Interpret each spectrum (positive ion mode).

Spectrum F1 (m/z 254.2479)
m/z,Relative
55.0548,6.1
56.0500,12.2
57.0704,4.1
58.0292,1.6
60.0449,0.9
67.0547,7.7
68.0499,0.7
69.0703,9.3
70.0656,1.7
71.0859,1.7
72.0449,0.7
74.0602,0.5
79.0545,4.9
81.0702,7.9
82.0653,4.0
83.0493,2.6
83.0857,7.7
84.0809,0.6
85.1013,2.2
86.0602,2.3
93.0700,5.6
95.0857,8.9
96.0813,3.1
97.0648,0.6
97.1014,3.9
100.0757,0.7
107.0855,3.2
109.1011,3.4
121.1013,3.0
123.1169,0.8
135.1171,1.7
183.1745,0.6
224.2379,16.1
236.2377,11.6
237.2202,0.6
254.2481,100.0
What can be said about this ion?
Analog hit: SPB 18:1;O2 | [M+H-H2O]+ | delta -28.0313 | -C2H4. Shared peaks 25, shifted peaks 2. Ion formula C16H32NO+. Treat the relationship as a lead only. Retention time: 5.2 min.
Annotated peaks: 55.0548 C4H7+ | 56.0500 C3H6N+ | 57.0704 C4H9+ | 58.0292 C2H4NO+ | 60.0449 C2H6NO+ | 67.0547 C5H7+ | 68.0499 C4H6N+ | 69.0703 C5H9+ | 70.0656 C4H8N+ | 71.0859 C5H11+ | 72.0449 C3H6NO+ | 79.0545 C6H7+ | 81.0702 C6H9+ | 82.0653 C5H8N+ | 83.0493 C5H7O+ | 83.0857 C6H11+ | 85.1013 C6H13+ | 86.0602 C4H8NO+ | 93.0700 C7H9+ | 95.0857 C7H11+ | 96.0813 C6H10N+ | 97.1014 C7H13+ | 107.0855 C8H11+ | 109.1011 C8H13+ | 121.1013 C9H13+ | 224.2379 C15H30N+ | 236.2377 C16H30N+ | 254.2481 C16H32NO+ (precursor)

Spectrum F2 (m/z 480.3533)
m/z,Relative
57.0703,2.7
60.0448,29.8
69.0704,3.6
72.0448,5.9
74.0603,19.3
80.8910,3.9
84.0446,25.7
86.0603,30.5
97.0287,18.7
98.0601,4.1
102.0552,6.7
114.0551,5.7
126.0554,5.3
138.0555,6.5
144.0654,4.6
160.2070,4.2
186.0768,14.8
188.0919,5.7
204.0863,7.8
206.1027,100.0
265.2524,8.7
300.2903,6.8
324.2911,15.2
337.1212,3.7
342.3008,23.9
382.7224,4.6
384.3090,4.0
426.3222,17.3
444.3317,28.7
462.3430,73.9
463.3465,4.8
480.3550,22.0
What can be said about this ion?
Ion formula C24H50NO8+; adduct and structure open. Retention time: 5.4 min.
Annotated peaks: 60.0448 C2H6NO+ | 72.0448 C3H6NO+ | 74.0603 C3H8NO+ | 84.0446 C4H6NO+ | 86.0603 C4H8NO+ | 97.0287 C5H5O2+ | 98.0601 C5H8NO+ | 102.0552 C4H8NO2+ | 114.0551 C5H8NO2+ | 126.0554 C6H8NO2+ | 138.0555 C7H8NO2+ | 144.0654 C6H10NO3+ | 186.0768 C8H12NO4+ | 188.0919 C8H14NO4+ | 204.0863 C8H14NO5+ | 206.1027 C8H16NO5+ | 300.2903 C18H38NO2+ | 342.3008 C20H40NO3+ | 426.3222 C24H44NO5+ | 444.3317 C24H46NO6+ | 462.3430 C24H48NO7+ | 480.3550 C24H50NO8+ (precursor)

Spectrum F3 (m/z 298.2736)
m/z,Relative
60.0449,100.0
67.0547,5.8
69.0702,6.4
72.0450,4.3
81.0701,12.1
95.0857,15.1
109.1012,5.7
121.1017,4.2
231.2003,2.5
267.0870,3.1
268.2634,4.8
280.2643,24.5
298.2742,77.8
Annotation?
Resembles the [M+H]+ spectrum of a known compound (CCCCCCCCCCCCCCCC(=O)NCC(C)O, m/z 314.3054); the precursor differs by -CH4. (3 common, 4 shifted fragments) So [M+H]+ of C18H35NO2. The scaffold is a hypothesis. Retention time: 5.4 min.
Annotated peaks: 60.0449 C2H6NO+ | 67.0547 C5H7+ | 69.0702 C5H9+ | 81.0701 C6H9+ | 95.0857 C7H11+ | 109.1012 C8H13+ | 280.2643 C18H34NO+ | 298.2742 C18H36NO2+ (precursor)

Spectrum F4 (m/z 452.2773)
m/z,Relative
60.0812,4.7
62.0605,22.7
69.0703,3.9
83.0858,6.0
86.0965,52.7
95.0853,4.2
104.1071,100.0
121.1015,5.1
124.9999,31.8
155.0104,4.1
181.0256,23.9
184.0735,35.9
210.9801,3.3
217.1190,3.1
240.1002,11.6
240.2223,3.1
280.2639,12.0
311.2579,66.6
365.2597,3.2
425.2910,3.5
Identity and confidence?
Ion formula C21H43NO7P+; adduct and structure open. Retention time: 5.8 min.
Annotated peaks: 60.0812 C3H10N+ | 62.0605 C2H8NO+ | 83.0858 C6H11+ | 86.0965 C5H12N+ | 95.0853 C7H11+ | 104.1071 C5H14NO+ | 121.1015 C9H13+ | 124.9999 C2H6O4P+ | 155.0104 C3H8O5P+ | 181.0256 C5H10O5P+ | 184.0735 C5H15NO4P+ | 240.1002 C8H19NO5P+ | 280.2639 C18H34NO+ | 311.2579 C19H35O3+

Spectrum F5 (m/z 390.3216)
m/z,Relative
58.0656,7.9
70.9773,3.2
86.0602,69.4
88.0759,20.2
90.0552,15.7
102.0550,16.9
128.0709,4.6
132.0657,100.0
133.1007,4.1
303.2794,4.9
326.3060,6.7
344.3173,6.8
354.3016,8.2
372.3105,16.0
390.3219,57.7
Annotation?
Likely formula C21H43NO5 ([M+H]+, ion C21H44NO5+). Retention time: 5.8 min.
Possible structures for C21H43NO5 [M+H]+ (probability): CCCCCCCCCCCCCCC(O)C(O)C(CO)NC(C)C(=O)O (in silico): 0.18 | not listed: 0.82
Annotated peaks: 58.0656 C3H8N+ | 86.0602 C4H8NO+ | 88.0759 C4H10NO+ | 90.0552 C3H8NO2+ | 102.0550 C4H8NO2+ | 128.0709 C6H10NO2+ | 132.0657 C5H10NO3+ | 133.1007 C10H13+ | 326.3060 C20H40NO2+ | 344.3173 C20H42NO3+ | 354.3016 C21H40NO3+ | 372.3105 C21H42NO4+ | 390.3219 C21H44NO5+ (precursor)

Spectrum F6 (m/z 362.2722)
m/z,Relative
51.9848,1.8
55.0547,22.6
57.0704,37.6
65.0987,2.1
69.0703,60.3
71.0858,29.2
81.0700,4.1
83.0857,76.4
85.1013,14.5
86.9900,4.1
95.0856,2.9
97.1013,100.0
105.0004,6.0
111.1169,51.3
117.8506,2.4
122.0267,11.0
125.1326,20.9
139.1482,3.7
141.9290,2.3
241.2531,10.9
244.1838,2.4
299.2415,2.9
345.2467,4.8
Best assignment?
Likely formula C19H39NO3S ([M+H]+, ion C19H40NO3S+). Retention time: 5.8 min.
Annotated peaks: 55.0547 C4H7+ | 57.0704 C4H9+ | 69.0703 C5H9+ | 71.0858 C5H11+ | 81.0700 C6H9+ | 83.0857 C6H11+ | 85.1013 C6H13+ | 86.9900 C3H3OS+ | 97.1013 C7H13+ | 105.0004 C3H5O2S+ | 111.1169 C8H15+ | 122.0267 C3H8NO2S+ | 125.1326 C9H17+ | 241.2531 C16H33O+ | 345.2467 C19H37O3S+

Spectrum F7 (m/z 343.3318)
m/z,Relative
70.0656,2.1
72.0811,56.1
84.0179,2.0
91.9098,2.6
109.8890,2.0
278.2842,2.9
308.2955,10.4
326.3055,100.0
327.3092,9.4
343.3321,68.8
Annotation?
Likely formula C20H42N2O2 ([M+H]+, ion C20H43N2O2+). Class: Fatty Acyls. Retention time: 5.8 min.
Possible structures for C20H42N2O2 [M+H]+ (probability): NCCCCNC(=O)CCCCCCCCCCCCCCCO (in silico): 0.17 | CCCCCCC(O)CCCCCCCCC(=O)NCCCCN (in silico): 0.04 | not listed: 0.79
Annotated peaks: 72.0811 C4H10N+ | 308.2955 C20H38NO+ | 326.3055 C20H40NO2+ | 343.3321 C20H43N2O2+ (precursor)

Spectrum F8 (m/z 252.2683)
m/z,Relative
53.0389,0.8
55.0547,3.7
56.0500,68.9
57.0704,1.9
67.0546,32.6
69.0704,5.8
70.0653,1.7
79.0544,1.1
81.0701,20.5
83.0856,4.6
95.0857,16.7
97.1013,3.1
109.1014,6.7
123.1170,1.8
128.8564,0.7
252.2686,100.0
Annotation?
Ion formula C17H34N+; adduct and structure open. Retention time: 5.8 min.
Annotated peaks: 55.0547 C4H7+ | 56.0500 C3H6N+ | 67.0546 C5H7+ | 69.0704 C5H9+ | 81.0701 C6H9+ | 83.0856 C6H11+ | 95.0857 C7H11+ | 97.1013 C7H13+ | 109.1014 C8H13+ | 252.2686 C17H34N+ (precursor)

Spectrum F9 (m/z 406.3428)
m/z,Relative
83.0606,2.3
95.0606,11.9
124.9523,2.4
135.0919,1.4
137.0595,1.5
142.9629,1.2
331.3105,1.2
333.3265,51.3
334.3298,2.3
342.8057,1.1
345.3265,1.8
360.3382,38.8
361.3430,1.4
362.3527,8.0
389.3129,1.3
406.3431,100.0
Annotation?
Likely formula C24H43N3O2 ([M+H]+, ion C24H44N3O2+). Class: Carboxylic acids and derivatives. Retention time: 5.9 min.
Annotated peaks: 83.0606 C4H7N2+ | 95.0606 C5H7N2+ | 333.3265 C22H41N2+ | 360.3382 C23H42N3+ | 362.3527 C23H44N3+ | 406.3431 C24H44N3O2+ (precursor)

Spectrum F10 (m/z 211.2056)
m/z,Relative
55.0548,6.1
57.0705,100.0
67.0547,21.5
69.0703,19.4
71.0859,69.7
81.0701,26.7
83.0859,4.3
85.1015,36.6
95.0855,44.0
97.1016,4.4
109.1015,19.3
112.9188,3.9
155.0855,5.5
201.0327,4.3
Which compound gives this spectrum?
Ion formula C14H27O+; adduct and structure open. Retention time: 5.9 min.
Annotated peaks: 55.0548 C4H7+ | 57.0705 C4H9+ | 67.0547 C5H7+ | 69.0703 C5H9+ | 71.0859 C5H11+ | 81.0701 C6H9+ | 83.0859 C6H11+ | 85.1015 C6H13+ | 95.0855 C7H11+ | 97.1016 C7H13+ | 109.1015 C8H13+

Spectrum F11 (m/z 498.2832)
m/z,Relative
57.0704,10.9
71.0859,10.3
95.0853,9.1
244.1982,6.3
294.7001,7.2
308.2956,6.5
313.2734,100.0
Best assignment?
Ion formula C22H45NO9P+; adduct and structure open. Class: Glycerophospholipids. Retention time: 6.0 min.
Annotated peaks: 57.0704 C4H9+ | 71.0859 C5H11+ | 95.0853 C7H11+ | 308.2956 C20H38NO+ | 313.2734 C19H37O3+

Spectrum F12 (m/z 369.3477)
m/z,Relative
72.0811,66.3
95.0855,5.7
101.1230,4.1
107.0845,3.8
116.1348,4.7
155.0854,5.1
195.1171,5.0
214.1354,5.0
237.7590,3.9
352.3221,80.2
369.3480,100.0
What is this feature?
Likely formula C22H44N2O2 ([M+H]+, ion C22H45N2O2+). Retention time: 6.0 min.
Annotated peaks: 72.0811 C4H10N+ | 95.0855 C7H11+ | 352.3221 C22H42NO2+ | 369.3480 C22H45N2O2+ (precursor)

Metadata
Source: Mus musculus
Acquired on: Q Exactive
Study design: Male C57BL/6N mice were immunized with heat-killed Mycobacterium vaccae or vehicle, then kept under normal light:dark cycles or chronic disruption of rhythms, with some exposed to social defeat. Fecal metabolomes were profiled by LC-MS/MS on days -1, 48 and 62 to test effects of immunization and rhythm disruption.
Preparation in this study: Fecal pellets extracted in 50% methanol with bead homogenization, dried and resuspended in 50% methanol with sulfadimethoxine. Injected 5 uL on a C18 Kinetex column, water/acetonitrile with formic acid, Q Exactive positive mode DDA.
Social defeat: SD
Method: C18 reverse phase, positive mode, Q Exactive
Setting: normal light:dark cycle
Strain: C57BL/6N
Time: day -1
Latitude and longitude as deposited: 40.10 N, 107.25 W
Material: feces
Treatment: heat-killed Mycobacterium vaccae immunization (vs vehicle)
Data set: ONR Primary - Stool
MassIVE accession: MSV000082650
